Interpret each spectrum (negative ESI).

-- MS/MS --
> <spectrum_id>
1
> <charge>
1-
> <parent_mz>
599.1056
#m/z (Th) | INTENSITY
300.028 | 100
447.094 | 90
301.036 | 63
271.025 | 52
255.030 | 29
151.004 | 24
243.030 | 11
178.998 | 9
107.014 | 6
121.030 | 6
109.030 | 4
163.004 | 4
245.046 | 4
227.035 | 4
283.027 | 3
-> C28H24O15, [M-H]-: 2''-O-Galloylquercitrin or an isomer (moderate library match). CC1OC(Oc2c(-c3ccc(O)c(O)c3)oc3cc(O)cc(O)c3c2=O)C(OC(=O)c2cc(O)c(O)c(O)c2)C(O)C1O The isomer 3''-Galloylquercitrin (CC1OC(Oc2c(-c3ccc(O)c(O)c3)oc3cc(O)cc(O)c3c2=O)C(O)C(OC(=O)c2cc(O)c(O)c(O)c2)C1O) fits about as well. Belongs to Phenylpropanoids and polyketides / Flavonoids. Collision energy 27.5.
Assigned peaks: m/z 301.036 C15H9O7-; m/z 300.028 C15H8O7-•; m/z 245.046 C13H9O5-; m/z 243.030 C13H7O5-; m/z 227.035 C13H7O4-; m/z 121.030 C7H5O2-; m/z 109.030 C6H5O2-

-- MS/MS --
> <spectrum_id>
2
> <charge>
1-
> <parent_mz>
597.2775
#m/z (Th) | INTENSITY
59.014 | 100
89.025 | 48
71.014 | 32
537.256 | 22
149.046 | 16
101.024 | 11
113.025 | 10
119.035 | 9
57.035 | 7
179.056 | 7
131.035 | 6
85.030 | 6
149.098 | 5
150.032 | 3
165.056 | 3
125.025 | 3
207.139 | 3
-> Ion formula C26H45O15-; adduct and structure open. Confidence 0.99. Collision energy 27.5.
Assigned peaks: m/z 537.256 C24H41O13- (C2H4O2 lost); m/z 179.056 C6H11O6-; m/z 149.098 C10H13O-; m/z 149.046 C5H9O5-; m/z 131.035 C5H7O4-; m/z 119.035 C4H7O4-; m/z 113.025 C5H5O3-; m/z 101.024 C4H5O3-; m/z 89.025 C3H5O3-; m/z 85.030 C4H5O2-; m/z 71.014 C3H3O2-; m/z 59.014 C2H3O2-; m/z 57.035 C3H5O-

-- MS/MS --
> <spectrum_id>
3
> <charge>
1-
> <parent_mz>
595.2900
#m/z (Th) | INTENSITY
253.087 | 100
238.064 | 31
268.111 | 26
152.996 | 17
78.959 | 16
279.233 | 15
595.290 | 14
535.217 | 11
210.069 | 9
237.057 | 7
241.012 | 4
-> Fragments are those of a lysophosphatidylinositol. Mass fits LPI 18:2, C27H49O12P, as [M-H]-. Collision energy 27.5.
Assigned peaks: m/z 595.290 C27H48O12P- precursor; m/z 279.233 C18H31O2-; m/z 268.111 C17H16O3-•; m/z 253.087 C16H13O3-; m/z 238.064 C15H10O3-•; m/z 237.057 C15H9O3-; m/z 152.996 C3H6O5P-; m/z 78.959 O3P-

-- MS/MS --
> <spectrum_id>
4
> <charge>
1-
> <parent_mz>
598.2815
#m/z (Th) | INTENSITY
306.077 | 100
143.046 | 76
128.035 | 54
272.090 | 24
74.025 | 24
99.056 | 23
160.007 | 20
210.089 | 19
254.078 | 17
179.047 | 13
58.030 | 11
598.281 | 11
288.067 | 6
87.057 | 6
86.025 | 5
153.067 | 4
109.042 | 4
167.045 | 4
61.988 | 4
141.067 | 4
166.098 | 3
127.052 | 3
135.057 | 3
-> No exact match. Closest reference: 14,15-LTC4 (LMFA03020031), CCCCCC(O)C(C=CC=CC=CCC=CCCCC(=O)O)SCC(N=C(O)CCC(N)C(=O)O)C(O)=NCC(=O)O ([M-H]- 624.2960), shifted by -26.0157 (-C2H2). That gives C28H45N3O9S ([M-H]-). Most simply C2H2 fewer, position undetermined. Treat the relationship as a lead only. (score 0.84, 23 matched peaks). Collision energy 27.5.
Assigned peaks: m/z 598.281 C28H44N3O9S- precursor; m/z 272.090 C10H14N3O6-; m/z 254.078 C10H12N3O5-; m/z 210.089 C9H12N3O3-; m/z 179.047 C8H7N2O3-; m/z 167.045 C7H7N2O3-; m/z 166.098 C8H12N3O-; m/z 160.007 C5H6NO3S-; m/z 153.067 C7H9N2O2-; m/z 143.046 C5H7N2O3-; m/z 141.067 C6H9N2O2-; m/z 135.057 C7H7N2O-; m/z 128.035 C5H6NO3-; m/z 127.052 C5H7N2O2-; m/z 109.042 C5H5N2O-; m/z 99.056 C4H7N2O-; m/z 87.057 C3H7N2O-; m/z 86.025 C3H4NO2-; m/z 74.025 C2H4NO2-; m/z 58.030 C2H4NO-

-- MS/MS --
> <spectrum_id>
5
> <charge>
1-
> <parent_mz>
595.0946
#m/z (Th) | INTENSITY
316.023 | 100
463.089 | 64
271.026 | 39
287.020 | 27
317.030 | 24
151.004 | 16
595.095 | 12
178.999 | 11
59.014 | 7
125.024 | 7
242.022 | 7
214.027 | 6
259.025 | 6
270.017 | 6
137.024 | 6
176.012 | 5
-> C25H23O17-; most likely C25H24O17 as [M-H]-. No structure assigned. Confidence 0.92. Collision energy 27.5.
Assigned peaks: m/z 595.095 C25H23O17- precursor; m/z 463.089 C21H19O12-; m/z 317.030 C15H9O8-; m/z 316.023 C15H8O8-•; m/z 259.025 C13H7O6-; m/z 137.024 C7H5O3-; m/z 125.024 C6H5O3-; m/z 59.014 C2H3O2-

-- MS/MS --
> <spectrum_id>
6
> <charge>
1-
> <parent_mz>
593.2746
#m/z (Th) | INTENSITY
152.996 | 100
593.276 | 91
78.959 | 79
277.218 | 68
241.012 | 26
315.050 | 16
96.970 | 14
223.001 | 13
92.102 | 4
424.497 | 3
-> Level 3: LPI 18:3 | C27H47O12P | [M-H]-. Double-bond position and branching are not determined. Collision energy 27.5.
Assigned peaks: m/z 593.276 C27H46O12P- precursor; m/z 315.050 C9H16O10P-; m/z 277.218 C18H29O2-; m/z 241.012 C6H10O8P-; m/z 223.001 C6H8O7P-; m/z 152.996 C3H6O5P-; m/z 96.970 H2O4P-; m/z 78.959 O3P-

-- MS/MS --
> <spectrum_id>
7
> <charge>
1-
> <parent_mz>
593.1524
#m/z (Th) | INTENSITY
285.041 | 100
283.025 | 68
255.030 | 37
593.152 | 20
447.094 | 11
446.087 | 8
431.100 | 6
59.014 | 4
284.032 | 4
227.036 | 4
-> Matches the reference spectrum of Kaempferol-3-O-glucoside-7-O-rhamnoside. Formula C27H30O15, ion [M-H]-, structure c1cc(-c2oc3cc(OC4OC(C)C(O)C(O)C4O)cc(O)c3c(=O)c2OC2OC(CO)C(O)C(O)C2O)ccc1O. Stereochemistry is not determined. Class: Phenylpropanoids and polyketides / Flavonoids. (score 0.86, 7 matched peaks). Collision energy 27.5.
Assigned peaks: m/z 593.152 C27H29O15- precursor; m/z 447.094 C21H19O11-; m/z 431.100 C21H19O10-; m/z 285.041 C15H9O6-; m/z 227.036 C13H7O4-

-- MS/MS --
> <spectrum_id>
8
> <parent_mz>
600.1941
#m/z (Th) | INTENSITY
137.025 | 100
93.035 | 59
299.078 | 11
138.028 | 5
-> Unassigned. Collision energy 27.5.

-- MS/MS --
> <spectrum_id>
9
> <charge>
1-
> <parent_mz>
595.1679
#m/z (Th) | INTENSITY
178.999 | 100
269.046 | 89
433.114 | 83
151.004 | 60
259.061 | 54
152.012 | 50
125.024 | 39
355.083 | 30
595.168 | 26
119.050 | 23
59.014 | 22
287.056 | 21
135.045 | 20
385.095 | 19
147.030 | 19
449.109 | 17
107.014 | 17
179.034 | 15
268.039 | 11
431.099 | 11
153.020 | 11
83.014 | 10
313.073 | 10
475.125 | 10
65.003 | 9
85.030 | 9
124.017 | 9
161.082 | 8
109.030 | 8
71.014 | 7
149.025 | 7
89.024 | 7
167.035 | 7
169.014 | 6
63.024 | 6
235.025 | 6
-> C27H31O15-; most likely C27H32O15 as [M-H]-. No structure assigned. Class: Flavonoids. Confidence 1.00. Collision energy 27.5.
Assigned peaks: m/z 595.168 C27H31O15- precursor; m/z 475.125 C23H23O11-; m/z 449.109 C21H21O11-; m/z 433.114 C21H21O10-; m/z 431.099 C21H19O10-; m/z 385.095 C20H17O8-; m/z 355.083 C19H15O7-; m/z 313.073 C17H13O6-; m/z 287.056 C15H11O6-; m/z 269.046 C15H9O5-; m/z 268.039 C15H8O5-•; m/z 259.061 C14H11O5-; m/z 235.025 C11H7O6-; m/z 179.034 C9H7O4-; m/z 169.014 C7H5O5-; m/z 167.035 C8H7O4-; m/z 161.082 C7H13O4-; m/z 153.020 C7H5O4-; m/z 152.012 C7H4O4-•; m/z 149.025 C8H5O3-; m/z 147.030 C5H7O5-; m/z 135.045 C8H7O2-; m/z 125.024 C6H5O3-; m/z 119.050 C8H7O-; m/z 109.030 C6H5O2-; m/z 89.024 C3H5O3-; m/z 85.030 C4H5O2-; m/z 83.014 C4H3O2-; m/z 71.014 C3H3O2-; m/z 65.003 C4HO-; m/z 63.024 C5H3-; m/z 59.014 C2H3O2-

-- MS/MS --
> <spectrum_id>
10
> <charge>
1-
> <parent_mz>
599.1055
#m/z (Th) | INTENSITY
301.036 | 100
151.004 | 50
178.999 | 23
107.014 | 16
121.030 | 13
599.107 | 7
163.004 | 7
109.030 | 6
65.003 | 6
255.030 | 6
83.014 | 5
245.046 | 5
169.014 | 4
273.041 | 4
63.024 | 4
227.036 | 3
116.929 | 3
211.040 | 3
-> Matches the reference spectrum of 2''-O-Galloylquercitrin. Formula C28H24O15, ion [M-H]-, structure CC1OC(Oc2c(-c3ccc(O)c(O)c3)oc3cc(O)cc(O)c3c2=O)C(OC(=O)c2cc(O)c(O)c(O)c2)C(O)C1O. Could also be 3''-Galloylquercitrin (CC1OC(Oc2c(-c3ccc(O)c(O)c3)oc3cc(O)cc(O)c3c2=O)C(O)C(OC(=O)c2cc(O)c(O)c(O)c2)C1O). Class: Flavonoids. Collision energy 27.5.
Assigned peaks: m/z 599.107 C28H23O15- precursor; m/z 301.036 C15H9O7-; m/z 273.041 C14H9O6-; m/z 245.046 C13H9O5-; m/z 227.036 C13H7O4-; m/z 211.040 C13H7O3-; m/z 169.014 C7H5O5-; m/z 121.030 C7H5O2-; m/z 109.030 C6H5O2-; m/z 83.014 C4H3O2-; m/z 65.003 C4HO-; m/z 63.024 C5H3-

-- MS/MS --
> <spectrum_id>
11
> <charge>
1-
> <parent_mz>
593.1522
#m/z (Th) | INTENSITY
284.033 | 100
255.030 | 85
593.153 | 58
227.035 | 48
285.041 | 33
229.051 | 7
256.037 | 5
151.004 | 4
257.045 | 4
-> Putatively kaempferol-3-O-rutinoside (C27H30O15, [M-H]-): CC1OC(OCC2OC(Oc3c(-c4ccc(O)cc4)oc4cc(O)cc(O)c4c3=O)C(O)C(O)C2O)C(O)C(O)C1O Alternative with the same formula: Kaempferol-3-O-glucosyl(1-2)rhamnoside (CC1OC(Oc2c(-c3ccc(O)cc3)oc3cc(O)cc(O)c3c2=O)C(OC2OC(CO)C(O)C(O)C2O)C(O)C1O). Belongs to Flavonoids. Collision energy 27.5.
Assigned peaks: m/z 593.153 C27H29O15- precursor; m/z 285.041 C15H9O6-; m/z 284.033 C15H8O6-•; m/z 257.045 C14H9O5-; m/z 229.051 C13H9O4-; m/z 227.035 C13H7O4-

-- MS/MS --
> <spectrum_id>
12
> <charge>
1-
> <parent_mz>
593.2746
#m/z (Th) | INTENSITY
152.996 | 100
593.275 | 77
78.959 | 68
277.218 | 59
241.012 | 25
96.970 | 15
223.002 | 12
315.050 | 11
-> [M-H]- of LPI 18:3, C27H47O12P (rule-based lipid annotation). Collision energy 27.5.
Assigned peaks: m/z 593.275 C27H46O12P- precursor; m/z 277.218 C18H29O2-; m/z 241.012 C6H10O8P-; m/z 223.002 C6H8O7P-; m/z 152.996 C3H6O5P-; m/z 96.970 H2O4P-; m/z 78.959 O3P-

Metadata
Species named by the depositors: Cercis glabra
Mass spectrometer: Q Exactive
Project: Reference metabolome of Cercis glabra, several tissues, redundant spectra removed
